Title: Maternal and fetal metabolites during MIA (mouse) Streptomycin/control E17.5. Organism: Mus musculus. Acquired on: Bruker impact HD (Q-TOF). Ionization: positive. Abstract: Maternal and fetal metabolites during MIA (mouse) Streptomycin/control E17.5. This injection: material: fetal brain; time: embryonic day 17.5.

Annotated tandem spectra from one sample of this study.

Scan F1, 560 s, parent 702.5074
184.075[100.00] [C5H15NO4P+] / 185.076[4.70]
702.506[18.98] [C38H73NO8P+ (precursor)]
Annotation: Lipid: PC 30:2 (C38H72NO8P, [M+H]+).

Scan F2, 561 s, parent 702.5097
125.001[3.47] / 184.075[100.00] [C5H15NO4P+]
185.076[6.76] / 702.506[22.05]
Annotation: [M+H]+ of PC 30:2, C38H72NO8P (rule-based lipid annotation). Sum composition; the individual chains are not resolved.

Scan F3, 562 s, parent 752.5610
184.075[67.38] / 294.317[6.92] [C20H40N+]
307.301[7.84] [C21H39O+] / 361.276[68.12] [C23H37O3+]
362.281[10.18] / 392.296[29.49]
484.286[12.95] [C25H43NO6P+] / 611.542[27.27] [C41H71O3+]
612.547[10.85] / 752.561[100.00] [C43H79NO7P+ (precursor)]
Annotation: Ion formula C43H79NO7P+; adduct and structure open. Class: Glycerophospholipids.

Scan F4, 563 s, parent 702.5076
125.001[6.04] [C2H6O4P+] / 184.074[100.00] [C5H15NO4P+]
185.075[3.99] / 702.509[24.63] [C38H73NO8P+ (precursor)]
Annotation: Ion C38H73NO8P+, likely [M+H]+ of C38H72NO8P; structure open.

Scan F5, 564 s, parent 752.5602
184.075[100.00] [C5H15NO4P+] / 203.179[10.04]
294.316[12.15] [C20H40N+] / 307.298[8.18]
361.275[80.08] [C23H37O3+] / 362.280[13.57]
392.293[27.10] [C20H43NO4P+] / 611.541[20.78] [C41H71O3+]
612.544[8.15] / 752.560[61.23] [C43H79NO7P+ (precursor)]
Annotation: Ion formula C43H79NO7P+; adduct and structure open. Class: Glycerophospholipids.

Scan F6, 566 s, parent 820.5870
125.002[4.82] [C2H6O4P+] / 184.075[100.00] [C5H15NO4P+]
185.079[6.05] / 679.566[19.19]
680.564[11.28] / 681.564[3.97]
816.557[4.30] / 817.591[3.38]
818.608[30.79] / 820.585[14.77] [C47H83NO8P+ (precursor)]
Annotation: Ion formula C47H83NO8P+; adduct and structure open. Class: Glycerophospholipids.

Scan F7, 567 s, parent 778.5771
125.000[6.03] [C2H6O4P+] / 146.981[5.38]
184.075[100.00] / 364.260[7.29]
415.323[24.96] [C27H43O3+] / 637.557[39.11]
638.563[20.97] [C39H77NO3P+] / 775.550[6.21]
776.576[24.76] / 778.577[53.47] [C45H81NO7P+ (precursor)]
Annotation: Ion formula C45H81NO7P+; adduct and structure open. Class: Glycerophospholipids.

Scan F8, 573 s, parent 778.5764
146.983[6.29] / 184.075[89.94] [C5H15NO4P+]
364.262[16.76] [C18H39NO4P+] / 415.323[34.20] [C27H43O3+]
416.325[10.38] / 637.555[60.06]
638.564[15.95] [C39H77NO3P+] / 639.564[7.32]
776.576[32.18] / 778.576[100.00] [C45H81NO7P+ (precursor)]
Annotation: Ion formula C45H81NO7P+; adduct and structure open. Class: Glycerophospholipids.

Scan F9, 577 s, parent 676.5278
87.046[21.42] [C4H7O2+] / 184.075[11.30]
285.242[16.96] / 313.275[100.00] [C19H37O3+]
314.281[27.08] / 364.261[23.66] [C18H39NO4P+]
436.285[12.22] [C21H43NO6P+] / 535.507[32.45]
536.506[10.91] [C34H66NO3+] / 676.528[61.62] [C37H75NO7P+ (precursor)]
Annotation: Ion formula C37H75NO7P+; adduct and structure open. Class: Glycerophospholipids.

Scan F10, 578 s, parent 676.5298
135.122[6.47] / 184.075[10.12] [C5H15NO4P+]
285.242[16.71] / 313.276[100.00] [C19H37O3+]
314.279[14.23] / 364.256[22.00]
436.283[7.76] [C21H43NO6P+] / 535.510[13.65] [C35H67O3+]
536.519[7.88] / 676.535[51.66] [C37H75NO7P+ (precursor)]
Annotation: Ion formula C37H75NO7P+; adduct and structure open.

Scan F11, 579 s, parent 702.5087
125.000[3.86] / 184.075[100.00] [C5H15NO4P+]
185.076[4.12] / 313.276[5.12] [C19H37O3+]
339.289[5.57] [C21H39O3+] / 364.268[2.17]
561.527[3.41] / 698.954[4.10]
702.508[31.96] [C38H73NO8P+ (precursor)]
Annotation: Level 3: PC 30:2 | C38H72NO8P | [M+H]+. Sum composition; the individual chains are not resolved.

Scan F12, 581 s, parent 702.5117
125.001[4.44] [C2H6O4P+] / 184.074[100.00] [C5H15NO4P+]
185.078[4.84] / 313.275[8.87] [C19H37O3+]
314.274[2.56] / 339.293[9.31] [C21H39O3+]
364.262[3.57] / 390.279[3.70]
698.957[3.54] / 702.511[44.78] [C38H73NO8P+ (precursor)]
Annotation: phosphatidylcholine; PC 30:2; C38H72NO8P; [M+H]+.

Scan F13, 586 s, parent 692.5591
87.043[2.24] / 124.999[4.53] [C2H6O4P+]
184.074[100.00] [C5H15NO4P+] / 185.080[11.29]
689.469[3.24] / 690.504[2.33]
692.554[28.83]
Annotation: ether phosphatidylcholine; PC O-30:0; C38H78NO7P; [M+H]+.

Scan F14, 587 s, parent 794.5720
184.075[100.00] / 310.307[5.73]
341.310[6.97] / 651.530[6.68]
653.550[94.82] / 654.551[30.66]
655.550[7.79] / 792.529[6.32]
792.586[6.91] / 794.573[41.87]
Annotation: Ion formula C45H81NO8P+; adduct and structure open. Class: Glycerophospholipids.

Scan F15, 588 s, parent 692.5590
184.075[100.00] [C5H15NO4P+] / 185.078[7.12]
532.965[2.52] / 692.560[31.67] [C38H79NO7P+ (precursor)]
Annotation: ether phosphatidylcholine; PC O-30:0; C38H78NO7P; [M+H]+.

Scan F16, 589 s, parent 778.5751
125.001[4.22] [C2H6O4P+] / 184.075[100.00] [C5H15NO4P+]
364.262[5.16] [C18H39NO4P+] / 387.290[6.38] [C25H39O3+]
415.324[10.86] [C27H43O3+] / 637.559[11.68]
638.562[6.22] / 639.570[8.54]
776.584[5.33] / 778.566[25.83]
Annotation: Ion formula C45H81NO7P+; adduct and structure open. Class: Glycerophospholipids.

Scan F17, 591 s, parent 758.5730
125.001[3.61] / 184.075[100.00] [C5H15NO4P+]
185.079[6.60] / 577.519[6.04]
613.557[2.66] / 614.562[3.68]
621.492[9.81] / 622.495[3.40]
755.573[2.94] / 758.571[24.12] [C42H81NO8P+ (precursor)]
Annotation: Lipid: PC 34:2 (C42H80NO8P, [M+H]+).

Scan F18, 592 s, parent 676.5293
184.075[100.00] / 185.078[7.83]
279.269[5.70] [C19H35O+] / 285.244[10.24] [C17H33O3+]
313.276[30.71] [C19H37O3+] / 314.276[8.71]
364.261[16.54] [C18H39NO4P+] / 365.269[4.53] [C22H37O4+]
535.511[8.15] [C35H67O3+] / 676.534[20.40] [C37H75NO7P+ (precursor)]
Annotation: Ion formula C37H75NO7P+; adduct and structure open. Class: Glycerophospholipids.

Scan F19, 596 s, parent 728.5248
125.001[4.55] [C2H6O4P+] / 184.075[100.00] [C5H15NO4P+]
185.079[5.56] / 339.290[2.20]
728.524[24.12] [C40H75NO8P+ (precursor)]
Annotation: Fragments are those of a phosphatidylcholine. Mass fits PC 32:3, C40H74NO8P, as [M+H]+. Sum composition; the individual chains are not resolved.

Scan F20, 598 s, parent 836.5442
184.074[45.09] / 207.999[5.82]
341.312[8.06] / 354.301[5.87] [C21H40NO3+]
651.535[100.00] / 652.540[49.17]
653.550[11.05] / 697.516[10.10]
834.601[14.59] / 836.543[43.09] [C46H79NO10P+ (precursor)]
Annotation: Lipid: PS 40:6 (C46H78NO10P, [M+H]+). Sum composition; the individual chains are not resolved.

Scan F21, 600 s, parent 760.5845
125.001[2.83] / 184.074[100.00] [C5H15NO4P+]
185.078[4.88] / 577.520[14.95]
578.524[3.87] / 758.573[20.40]
760.584[17.41] [C42H83NO8P+ (precursor)]
Annotation: Level 3: PC 34:1 | C42H82NO8P | [M+H]+. Sum composition; the individual chains are not resolved.

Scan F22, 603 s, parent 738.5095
184.075[100.00] [C5H15NO4P+] / 185.077[8.63]
311.262[28.44] [C19H35O3+] / 551.502[10.23]
597.489[95.95] / 598.490[35.67]
599.503[10.95] / 734.574[11.22]
735.573[24.80] / 738.508[72.02] [C41H73NO8P+ (precursor)]
Annotation: Ion formula C41H73NO8P+; adduct and structure open.

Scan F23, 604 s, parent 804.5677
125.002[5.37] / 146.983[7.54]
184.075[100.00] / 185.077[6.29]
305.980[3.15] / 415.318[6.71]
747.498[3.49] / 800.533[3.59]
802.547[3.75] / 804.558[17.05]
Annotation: No annotation.

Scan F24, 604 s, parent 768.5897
124.999[5.62] / 184.074[100.00] [C5H15NO4P+]
185.078[4.75] / 627.537[7.36] [C41H71O4+]
629.552[18.09] / 630.555[10.72]
709.469[2.08] / 768.590[30.86] [C44H83NO7P+ (precursor)]
Annotation: ether phosphatidylcholine; PC O-36:4; C44H82NO7P; [M+H]+.

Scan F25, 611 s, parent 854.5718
125.001[2.79] / 184.075[100.00] [C5H15NO4P+]
441.300[3.09] / 651.529[2.74]
671.501[5.56] / 854.569[29.25] [C50H81NO8P+ (precursor)]
Annotation: Fragments are those of a phosphatidylcholine. Mass fits PC 42:10, C50H80NO8P, as [M+H]+.

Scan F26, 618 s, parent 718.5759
125.000[6.55] [C2H6O4P+] / 184.075[100.00] [C5H15NO4P+]
185.078[6.66] / 577.521[3.49]
718.576[32.69] [C40H81NO7P+ (precursor)]
Annotation: ether phosphatidylcholine; PC O-32:1; C40H80NO7P; [M+H]+. Sum composition; the individual chains are not resolved.

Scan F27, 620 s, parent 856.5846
146.984[19.71] [C2H5NaO4P+] / 184.075[53.12]
651.535[12.71] / 673.520[29.25]
674.520[13.99] / 675.525[5.67]
797.508[26.61] [C45H75NaO8P+ (C3H9N lost)] / 798.507[12.12] [C44H74NNaO8P+ (C4H10 lost)]
854.578[5.95] / 856.583[100.00]
Annotation: Ion formula C48H84NNaO8P+; adduct and structure open. Class: Glycerophospholipids.

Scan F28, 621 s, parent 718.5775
125.001[5.24] [C2H6O4P+] / 184.075[100.00] [C5H15NO4P+]
185.079[5.46] / 718.576[33.03] [C40H81NO7P+ (precursor)]
Annotation: [M+H]+ of PC O-32:1, C40H80NO7P (rule-based lipid annotation). Sum composition; the individual chains are not resolved.

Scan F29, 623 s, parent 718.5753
125.000[3.66] / 184.075[100.00] [C5H15NO4P+]
185.078[5.86] / 577.522[2.16]
718.577[30.22] [C40H81NO7P+ (precursor)]
Annotation: Level 3: PC O-32:1 | C40H80NO7P | [M+H]+.

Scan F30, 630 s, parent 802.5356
86.098[5.27] [C5H12N+] / 125.001[9.00]
146.984[17.21] [C2H5NaO4P+] / 184.076[100.00]
597.488[8.92] / 619.469[25.73]
620.465[9.77] / 621.474[6.74]
743.463[23.75] [C41H69NaO8P+ (C3H9N lost)] / 802.533[59.57] [C44H78NNaO8P+ (precursor)]
Annotation: Ion formula C44H78NNaO8P+; adduct and structure open. Class: Glycerophospholipids.
